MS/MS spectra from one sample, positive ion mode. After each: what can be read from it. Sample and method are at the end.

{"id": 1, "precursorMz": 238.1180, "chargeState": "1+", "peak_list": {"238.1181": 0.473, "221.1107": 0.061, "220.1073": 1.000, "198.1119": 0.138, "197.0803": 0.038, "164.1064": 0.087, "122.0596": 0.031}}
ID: Ion formula probably C11H16N3O3+. It comes off at 151 s.
Annotated peaks: m/z 164.1064 C10H14NO+; m/z 198.1119 C10H16NO3+; m/z 220.1073 C11H14N3O2+; m/z 238.1181 C11H16N3O3+ precursor

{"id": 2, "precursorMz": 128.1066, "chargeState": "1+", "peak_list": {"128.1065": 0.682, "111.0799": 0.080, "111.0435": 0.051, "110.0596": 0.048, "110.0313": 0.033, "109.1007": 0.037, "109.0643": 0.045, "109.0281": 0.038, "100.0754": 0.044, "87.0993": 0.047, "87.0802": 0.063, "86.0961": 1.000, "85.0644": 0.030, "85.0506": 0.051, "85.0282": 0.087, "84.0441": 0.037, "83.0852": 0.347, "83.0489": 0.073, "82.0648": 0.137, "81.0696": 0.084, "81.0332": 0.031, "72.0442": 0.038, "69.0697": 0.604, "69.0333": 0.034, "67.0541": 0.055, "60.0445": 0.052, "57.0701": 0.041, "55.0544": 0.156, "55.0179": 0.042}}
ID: The ion is C7H14NO+. It comes off at 147 s.
Structure candidates, most likely first: 3-Amino-5-methylhexanoic acid, CC(C)CC(N)CC(=O)O as [M+H-H2O]+: 24%; 4-butylazetidin-2-one, CCCCC1CC(=O)N1 as [M+H]+: 5%; 3-Amino-4-methylhexanoic acid, CCC(C)C(N)CC(=O)O as [M+H-H2O]+: 4%; 4-(2-methylpropyl)azetidin-2-one, CC(C)CC1CC(=O)N1 as [M+H]+: 3%; not listed: 64%
Annotated peaks: m/z 55.0179 C3H3O+; m/z 55.0544 C4H7+; m/z 57.0701 C4H9+; m/z 60.0445 C2H6NO+; m/z 67.0541 C5H7+; m/z 69.0697 C5H9+; m/z 81.0696 C6H9+; m/z 82.0648 C5H8N+; m/z 83.0489 C5H7O+; m/z 83.0852 C6H11+; m/z 86.0961 C5H12N+; m/z 87.0802 C5H11O+; m/z 100.0754 C5H10NO+; m/z 111.0799 C7H11O+; m/z 128.1065 C7H14NO+ precursor

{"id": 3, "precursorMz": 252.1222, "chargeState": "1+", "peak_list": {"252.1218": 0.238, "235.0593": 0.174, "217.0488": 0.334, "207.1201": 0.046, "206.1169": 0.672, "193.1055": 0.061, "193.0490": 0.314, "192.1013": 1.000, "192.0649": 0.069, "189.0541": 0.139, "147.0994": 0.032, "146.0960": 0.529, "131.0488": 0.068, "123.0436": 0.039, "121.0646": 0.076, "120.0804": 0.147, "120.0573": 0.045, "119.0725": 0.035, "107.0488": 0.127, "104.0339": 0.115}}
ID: Ion C13H18NO4+, likely [M+H]+ of C13H17NO4; structure open. Likely class: Carboxylic acids and derivatives. It comes off at 141 s.
Annotated peaks: m/z 104.0339 C3H6NO3+; m/z 107.0488 C7H7O+; m/z 120.0804 C8H10N+; m/z 121.0646 C8H9O+; m/z 131.0488 C9H7O+; m/z 146.0960 C10H12N+; m/z 189.0541 C11H9O3+; m/z 192.0649 C10H10NO3+; m/z 192.1013 C11H14NO2+; m/z 193.0490 C10H9O4+; m/z 206.1169 C12H16NO2+; m/z 252.1218 C13H18NO4+ precursor

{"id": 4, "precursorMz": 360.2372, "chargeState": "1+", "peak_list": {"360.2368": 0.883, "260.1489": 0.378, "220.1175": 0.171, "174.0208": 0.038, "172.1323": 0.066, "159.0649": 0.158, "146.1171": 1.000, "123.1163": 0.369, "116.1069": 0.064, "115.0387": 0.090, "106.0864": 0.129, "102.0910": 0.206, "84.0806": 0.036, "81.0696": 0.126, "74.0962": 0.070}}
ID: Ion C18H34NO6+, likely [M+H]+ of C18H33NO6; structure open. It comes off at 152 s.
Structure candidates for C18H33NO6 [M+H]+, most likely first: COC(=O)CCC(=O)OC1CC(C)(C)N(OCC(C)(C)O)C(C)(C)C1: 4%; CC(C)(O)CON1C(C)(C)CC(OC(=O)CCCC(=O)O)CC1(C)C: 3%; CC1(C)CC(O)CC(C)(C)N1CCOCCOC(=O)CCCC(=O)O (in silico): 3%; not listed: 90%
Annotated peaks: m/z 74.0962 C4H12N+; m/z 81.0696 C6H9+; m/z 102.0910 C5H12NO+; m/z 106.0864 C4H12NO2+; m/z 115.0387 C5H7O3+; m/z 116.1069 C6H14NO+; m/z 123.1163 C9H15+; m/z 146.1171 C7H16NO2+; m/z 159.0649 C7H11O4+; m/z 172.1323 C9H18NO2+; m/z 220.1175 C9H18NO5+; m/z 260.1489 C12H22NO5+; m/z 360.2368 C18H34NO6+ precursor

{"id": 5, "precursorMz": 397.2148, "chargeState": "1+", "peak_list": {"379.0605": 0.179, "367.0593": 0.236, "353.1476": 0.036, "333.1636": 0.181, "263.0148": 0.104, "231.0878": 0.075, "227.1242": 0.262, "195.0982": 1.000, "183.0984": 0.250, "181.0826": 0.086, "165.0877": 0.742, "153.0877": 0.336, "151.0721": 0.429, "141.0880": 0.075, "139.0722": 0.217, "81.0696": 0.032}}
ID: Not annotated. It comes off at 149 s.

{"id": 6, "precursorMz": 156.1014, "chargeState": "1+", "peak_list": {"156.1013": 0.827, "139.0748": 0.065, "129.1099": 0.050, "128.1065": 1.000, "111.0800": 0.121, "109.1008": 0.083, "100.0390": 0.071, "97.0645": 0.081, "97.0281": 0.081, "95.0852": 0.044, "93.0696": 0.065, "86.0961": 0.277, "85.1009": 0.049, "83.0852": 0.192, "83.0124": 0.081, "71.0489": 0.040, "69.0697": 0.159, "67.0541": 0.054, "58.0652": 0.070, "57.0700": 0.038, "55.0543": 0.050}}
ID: Ion C8H14NO2+, likely [M+H]+ of C8H13NO2; structure open. It comes off at 147 s.
Structure candidates for C8H13NO2 [M+H]+, most likely first: Bemegride, CCC1(C)CC(=O)NC(=O)C1: 9%; 3-hydroxy-2-(2-methylpropyl)-1,2-dihydropyrrol-5-one, CC(C)CC1NC(=O)C=C1O: 9%; 3-butan-2-ylpyrrolidine-2,5-dione, CCC(C)C1CC(=O)NC1=O: 9%; not listed: 73%
Annotated peaks: m/z 55.0543 C4H7+; m/z 58.0652 C3H8N+; m/z 67.0541 C5H7+; m/z 69.0697 C5H9+; m/z 83.0124 C4H3O2+; m/z 83.0852 C6H11+; m/z 85.1009 C6H13+; m/z 86.0961 C5H12N+; m/z 93.0696 C7H9+; m/z 95.0852 C7H11+; m/z 97.0281 C5H5O2+; m/z 97.0645 C6H9O+; m/z 100.0390 C4H6NO2+; m/z 111.0800 C7H11O+; m/z 128.1065 C7H14NO+; m/z 139.0748 C8H11O2+; m/z 156.1013 C8H14NO2+ precursor

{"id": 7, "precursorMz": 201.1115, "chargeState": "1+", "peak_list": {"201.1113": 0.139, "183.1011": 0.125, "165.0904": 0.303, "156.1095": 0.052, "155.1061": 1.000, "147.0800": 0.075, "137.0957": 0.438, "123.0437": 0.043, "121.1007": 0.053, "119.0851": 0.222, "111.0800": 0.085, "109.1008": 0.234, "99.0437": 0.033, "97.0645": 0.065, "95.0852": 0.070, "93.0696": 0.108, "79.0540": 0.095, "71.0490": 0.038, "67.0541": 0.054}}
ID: Level 3: related to the [M+H-H2O]+ ion of Sebacic acid, O=C(O)CCCCCCCCC(=O)O, with +O (+15.9949 Da). That gives C10H17O4+. Likely change: an extra oxygen (hydroxylated or oxidized form). The scaffold is a hypothesis. It comes off at 145 s.
Annotated peaks: m/z 67.0541 C5H7+; m/z 79.0540 C6H7+; m/z 93.0696 C7H9+; m/z 95.0852 C7H11+; m/z 97.0645 C6H9O+; m/z 99.0437 C5H7O2+; m/z 111.0800 C7H11O+; m/z 119.0851 C9H11+; m/z 137.0957 C9H13O+; m/z 147.0800 C10H11O+; m/z 155.1061 C9H15O2+; m/z 165.0904 C10H13O2+; m/z 183.1011 C10H15O3+; m/z 201.1113 C10H17O4+ precursor

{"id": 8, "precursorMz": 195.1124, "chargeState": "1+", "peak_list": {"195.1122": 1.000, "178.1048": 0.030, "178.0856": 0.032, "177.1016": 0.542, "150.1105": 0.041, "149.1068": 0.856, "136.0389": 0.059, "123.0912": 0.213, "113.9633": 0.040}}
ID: The ion is C10H15N2O2+. It comes off at 156 s.
Structure candidates for C10H14N2O2 [M+H]+, most likely first: 3-ethyl-4-(1H-imidazol-5-ylmethyl)oxolan-2-one, CCC1C(=O)OCC1Cc1cnc[nH]1: 11%; Laccarin, CC(O)=C1C(O)=NC2C1=NCCC2C: 7%; 3-(4,5,6,7-tetrahydro-1H-benzimidazol-2-yl)propanoic acid, O=C(O)CCc1nc2c([nH]1)CCCC2: 4%; not listed: 78%
Annotated peaks: m/z 123.0912 C7H11N2+; m/z 136.0389 C7H6NO2+; m/z 149.1068 C9H13N2+; m/z 177.1016 C10H13N2O+; m/z 195.1122 C10H15N2O2+ precursor

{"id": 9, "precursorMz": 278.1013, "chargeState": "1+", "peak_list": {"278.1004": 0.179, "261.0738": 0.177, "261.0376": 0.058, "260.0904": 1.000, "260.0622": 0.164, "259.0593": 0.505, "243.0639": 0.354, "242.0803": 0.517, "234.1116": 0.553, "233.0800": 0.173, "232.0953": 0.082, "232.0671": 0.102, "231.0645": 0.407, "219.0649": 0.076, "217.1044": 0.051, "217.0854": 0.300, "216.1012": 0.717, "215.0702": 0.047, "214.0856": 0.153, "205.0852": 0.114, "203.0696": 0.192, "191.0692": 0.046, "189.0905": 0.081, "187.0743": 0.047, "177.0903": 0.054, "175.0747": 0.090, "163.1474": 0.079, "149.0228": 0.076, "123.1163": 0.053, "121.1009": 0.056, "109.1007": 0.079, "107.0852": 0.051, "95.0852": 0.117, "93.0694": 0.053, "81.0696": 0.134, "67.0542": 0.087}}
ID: The ion is C14H16NO5+. It comes off at 142 s.
Annotated peaks: m/z 67.0542 C5H7+; m/z 81.0696 C6H9+; m/z 93.0694 C7H9+; m/z 95.0852 C7H11+; m/z 107.0852 C8H11+; m/z 109.1007 C8H13+; m/z 149.0228 C8H5O3+; m/z 175.0747 C11H11O2+; m/z 177.0903 C11H13O2+; m/z 187.0743 C12H11O2+; m/z 189.0905 C12H13O2+; m/z 191.0692 C11H11O3+; m/z 203.0696 C12H11O3+; m/z 205.0852 C12H13O3+; m/z 214.0856 C13H12NO2+; m/z 215.0702 C13H11O3+; m/z 216.1012 C13H14NO2+; m/z 217.0854 C13H13O3+; m/z 219.0649 C12H11O4+; m/z 231.0645 C13H11O4+; m/z 232.0953 C13H14NO3+; m/z 233.0800 C13H13O4+; m/z 234.1116 C13H16NO3+; m/z 242.0803 C14H12NO3+; m/z 243.0639 C14H11O4+; m/z 260.0904 C14H14NO4+; m/z 278.1004 C14H16NO5+ precursor

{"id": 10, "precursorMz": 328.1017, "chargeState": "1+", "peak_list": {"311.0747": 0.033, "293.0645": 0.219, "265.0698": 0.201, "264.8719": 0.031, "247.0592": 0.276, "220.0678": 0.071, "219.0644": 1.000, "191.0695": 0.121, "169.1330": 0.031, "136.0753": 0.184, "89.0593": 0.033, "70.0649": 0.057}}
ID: The ion is C14H18NO8+. It comes off at 155 s.
Annotated peaks: m/z 191.0695 C11H11O3+; m/z 219.0644 C12H11O4+; m/z 247.0592 C13H11O5+; m/z 265.0698 C13H13O6+; m/z 293.0645 C14H13O7+

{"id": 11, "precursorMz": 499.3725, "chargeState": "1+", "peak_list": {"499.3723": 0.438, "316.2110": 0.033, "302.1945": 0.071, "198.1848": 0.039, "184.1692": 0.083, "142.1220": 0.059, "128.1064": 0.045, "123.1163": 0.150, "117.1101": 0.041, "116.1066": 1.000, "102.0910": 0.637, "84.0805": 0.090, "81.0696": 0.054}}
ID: Ion C27H51N2O6+, likely [M+H]+ of C27H50N2O6; structure open. It comes off at 148 s.
Annotated peaks: m/z 81.0696 C6H9+; m/z 84.0805 C5H10N+; m/z 102.0910 C5H12NO+; m/z 116.1066 C6H14NO+; m/z 123.1163 C9H15+; m/z 128.1064 C7H14NO+; m/z 142.1220 C8H16NO+; m/z 184.1692 C11H22NO+; m/z 302.1945 C15H28NO5+; m/z 499.3723 C27H51N2O6+ precursor

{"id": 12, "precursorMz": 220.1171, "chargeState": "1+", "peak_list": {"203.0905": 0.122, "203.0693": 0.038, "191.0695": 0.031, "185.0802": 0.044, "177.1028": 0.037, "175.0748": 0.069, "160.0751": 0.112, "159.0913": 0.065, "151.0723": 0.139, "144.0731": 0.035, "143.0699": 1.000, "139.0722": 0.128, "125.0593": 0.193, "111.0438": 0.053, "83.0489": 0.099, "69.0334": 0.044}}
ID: Ion C9H18NO5+, likely [M+NH4]+ of C9H14O5; structure open. It comes off at 144 s.
Annotated peaks: m/z 69.0334 C4H5O+; m/z 83.0489 C5H7O+; m/z 111.0438 C6H7O2+; m/z 125.0593 C7H9O2+; m/z 143.0699 C7H11O3+; m/z 185.0802 C9H13O4+; m/z 203.0905 C9H15O5+

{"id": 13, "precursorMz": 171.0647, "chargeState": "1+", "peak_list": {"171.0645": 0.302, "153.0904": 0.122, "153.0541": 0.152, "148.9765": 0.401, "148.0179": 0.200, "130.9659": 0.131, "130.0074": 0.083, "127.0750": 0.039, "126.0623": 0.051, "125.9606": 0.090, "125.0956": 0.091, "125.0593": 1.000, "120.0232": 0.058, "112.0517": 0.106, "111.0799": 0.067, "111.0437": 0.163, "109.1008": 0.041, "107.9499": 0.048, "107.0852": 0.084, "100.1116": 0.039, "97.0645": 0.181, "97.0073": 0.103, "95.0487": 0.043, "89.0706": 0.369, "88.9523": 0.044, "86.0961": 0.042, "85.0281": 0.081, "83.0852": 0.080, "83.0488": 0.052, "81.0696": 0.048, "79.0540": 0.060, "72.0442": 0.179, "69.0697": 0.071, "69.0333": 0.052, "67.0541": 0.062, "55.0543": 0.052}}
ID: Ion C8H11O4+, likely [M+H]+ of C8H10O4; structure open. It comes off at 142 s.
Structure candidates for C8H10O4 [M+H]+, most likely first: Penicillic acid, C=C(C)C(=O)C(=CC(=O)O)OC: 15%; 5-hydroxy-4-methoxy-5-prop-1-en-2-ylfuran-2-one, C=C(C)C1(O)OC(=O)C=C1OC: 6%; not listed: 79%
Annotated peaks: m/z 55.0543 C4H7+; m/z 67.0541 C5H7+; m/z 69.0333 C4H5O+; m/z 69.0697 C5H9+; m/z 79.0540 C6H7+; m/z 81.0696 C6H9+; m/z 83.0488 C5H7O+; m/z 83.0852 C6H11+; m/z 85.0281 C4H5O2+; m/z 95.0487 C6H7O+; m/z 97.0645 C6H9O+; m/z 111.0437 C6H7O2+; m/z 125.0593 C7H9O2+; m/z 153.0541 C8H9O3+; m/z 171.0645 C8H11O4+ precursor

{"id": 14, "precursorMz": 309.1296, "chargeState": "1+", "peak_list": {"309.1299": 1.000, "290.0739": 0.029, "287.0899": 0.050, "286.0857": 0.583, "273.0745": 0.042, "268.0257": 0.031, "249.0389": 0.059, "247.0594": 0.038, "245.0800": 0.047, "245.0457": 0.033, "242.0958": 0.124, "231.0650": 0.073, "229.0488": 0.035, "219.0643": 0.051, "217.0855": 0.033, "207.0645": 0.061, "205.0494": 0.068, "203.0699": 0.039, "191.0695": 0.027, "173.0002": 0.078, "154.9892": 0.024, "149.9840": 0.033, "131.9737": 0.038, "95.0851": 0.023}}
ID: Not annotated. It comes off at 153 s.

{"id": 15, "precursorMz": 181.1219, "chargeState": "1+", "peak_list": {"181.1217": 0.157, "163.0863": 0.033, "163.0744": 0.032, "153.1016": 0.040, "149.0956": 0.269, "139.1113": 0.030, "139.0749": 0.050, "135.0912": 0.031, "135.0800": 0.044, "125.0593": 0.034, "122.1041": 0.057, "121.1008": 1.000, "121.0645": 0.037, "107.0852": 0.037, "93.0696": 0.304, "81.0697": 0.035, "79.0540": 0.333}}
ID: The ion is C11H17O2+. It comes off at 160 s.
Annotated peaks: m/z 79.0540 C6H7+; m/z 93.0696 C7H9+; m/z 135.0800 C9H11O+; m/z 139.0749 C8H11O2+; m/z 149.0956 C10H13O+; m/z 181.1217 C11H17O2+ precursor

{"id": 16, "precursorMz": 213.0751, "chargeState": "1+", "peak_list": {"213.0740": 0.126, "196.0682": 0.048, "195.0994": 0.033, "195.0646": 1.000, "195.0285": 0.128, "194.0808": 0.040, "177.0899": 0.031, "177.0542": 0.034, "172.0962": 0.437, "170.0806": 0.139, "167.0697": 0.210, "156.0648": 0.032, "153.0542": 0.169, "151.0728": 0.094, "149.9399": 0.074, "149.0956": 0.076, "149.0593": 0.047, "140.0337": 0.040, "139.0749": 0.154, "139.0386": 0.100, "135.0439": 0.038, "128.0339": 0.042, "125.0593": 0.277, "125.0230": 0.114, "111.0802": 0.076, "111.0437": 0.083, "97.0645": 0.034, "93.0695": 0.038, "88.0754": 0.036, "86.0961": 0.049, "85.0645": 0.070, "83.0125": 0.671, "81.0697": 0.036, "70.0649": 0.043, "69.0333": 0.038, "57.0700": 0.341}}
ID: Ion C10H13O5+, likely [M+H]+ of C10H12O5; structure open. Likely class: Pyrans. It comes off at 146 s.
Annotated peaks: m/z 57.0700 C4H9+; m/z 83.0125 C4H3O2+; m/z 85.0645 C5H9O+; m/z 111.0437 C6H7O2+; m/z 111.0802 C7H11O+; m/z 125.0230 C6H5O3+; m/z 125.0593 C7H9O2+; m/z 139.0386 C7H7O3+; m/z 139.0749 C8H11O2+; m/z 149.0593 C9H9O2+; m/z 153.0542 C8H9O3+; m/z 167.0697 C9H11O3+; m/z 195.0646 C10H11O4+; m/z 213.0740 C10H13O5+ precursor

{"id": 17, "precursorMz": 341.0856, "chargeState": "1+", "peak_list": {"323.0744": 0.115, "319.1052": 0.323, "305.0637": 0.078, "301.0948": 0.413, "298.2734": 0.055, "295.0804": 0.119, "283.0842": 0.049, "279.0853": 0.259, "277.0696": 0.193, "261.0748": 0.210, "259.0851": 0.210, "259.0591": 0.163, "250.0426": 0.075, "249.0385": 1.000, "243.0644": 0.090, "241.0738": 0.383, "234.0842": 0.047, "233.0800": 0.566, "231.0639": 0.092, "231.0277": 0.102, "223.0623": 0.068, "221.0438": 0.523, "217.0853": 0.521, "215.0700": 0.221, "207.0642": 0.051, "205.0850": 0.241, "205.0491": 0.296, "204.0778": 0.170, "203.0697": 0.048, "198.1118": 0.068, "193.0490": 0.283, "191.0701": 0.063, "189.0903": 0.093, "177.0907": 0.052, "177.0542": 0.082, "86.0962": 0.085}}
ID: Ion C15H17O9+, likely [M+H]+ of C15H16O9; structure open. It comes off at 159 s.
Annotated peaks: m/z 177.0542 C10H9O3+; m/z 177.0907 C11H13O2+; m/z 189.0903 C12H13O2+; m/z 191.0701 C11H11O3+; m/z 193.0490 C10H9O4+; m/z 203.0697 C12H11O3+; m/z 204.0778 C12H12O3+•; m/z 205.0491 C11H9O4+; m/z 205.0850 C12H13O3+; m/z 207.0642 C11H11O4+; m/z 215.0700 C13H11O3+; m/z 217.0853 C13H13O3+; m/z 221.0438 C11H9O5+; m/z 231.0277 C12H7O5+; m/z 231.0639 C13H11O4+; m/z 233.0800 C13H13O4+; m/z 243.0644 C14H11O4+; m/z 249.0385 C12H9O6+; m/z 259.0591 C14H11O5+; m/z 261.0748 C14H13O5+; m/z 277.0696 C14H13O6+; m/z 279.0853 C14H15O6+; m/z 295.0804 C14H15O7+; m/z 305.0637 C15H13O7+; m/z 323.0744 C15H15O8+

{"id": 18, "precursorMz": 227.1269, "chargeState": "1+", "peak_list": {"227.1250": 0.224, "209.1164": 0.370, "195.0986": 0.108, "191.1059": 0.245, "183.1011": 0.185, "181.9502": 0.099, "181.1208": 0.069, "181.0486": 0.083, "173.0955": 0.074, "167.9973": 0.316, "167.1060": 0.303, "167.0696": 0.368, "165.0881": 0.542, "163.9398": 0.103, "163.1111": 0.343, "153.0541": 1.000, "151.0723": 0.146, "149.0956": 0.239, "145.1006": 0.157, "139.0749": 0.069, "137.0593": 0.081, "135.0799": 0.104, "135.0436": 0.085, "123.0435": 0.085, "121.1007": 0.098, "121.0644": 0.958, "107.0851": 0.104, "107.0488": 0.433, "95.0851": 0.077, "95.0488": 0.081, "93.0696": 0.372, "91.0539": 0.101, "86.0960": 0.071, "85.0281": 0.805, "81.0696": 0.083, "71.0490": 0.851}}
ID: The ion is C12H19O4+. It comes off at 144 s.
Annotated peaks: m/z 71.0490 C4H7O+; m/z 81.0696 C6H9+; m/z 85.0281 C4H5O2+; m/z 91.0539 C7H7+; m/z 93.0696 C7H9+; m/z 95.0488 C6H7O+; m/z 95.0851 C7H11+; m/z 107.0488 C7H7O+; m/z 107.0851 C8H11+; m/z 121.0644 C8H9O+; m/z 123.0435 C7H7O2+; m/z 135.0799 C9H11O+; m/z 137.0593 C8H9O2+; m/z 139.0749 C8H11O2+; m/z 145.1006 C11H13+; m/z 149.0956 C10H13O+; m/z 153.0541 C8H9O3+; m/z 163.1111 C11H15O+; m/z 167.0696 C9H11O3+; m/z 167.1060 C10H15O2+; m/z 173.0955 C12H13O+; m/z 183.1011 C10H15O3+; m/z 191.1059 C12H15O2+; m/z 209.1164 C12H17O3+; m/z 227.1250 C12H19O4+ precursor

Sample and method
Species: Alternaria
MS platform: Q Exactive
Method: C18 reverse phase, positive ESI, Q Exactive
Material: fungal culture extract
Time: 3 weeks
Extract: ethyl acetate
Study: Chemical and Genetic Fungal Diversity
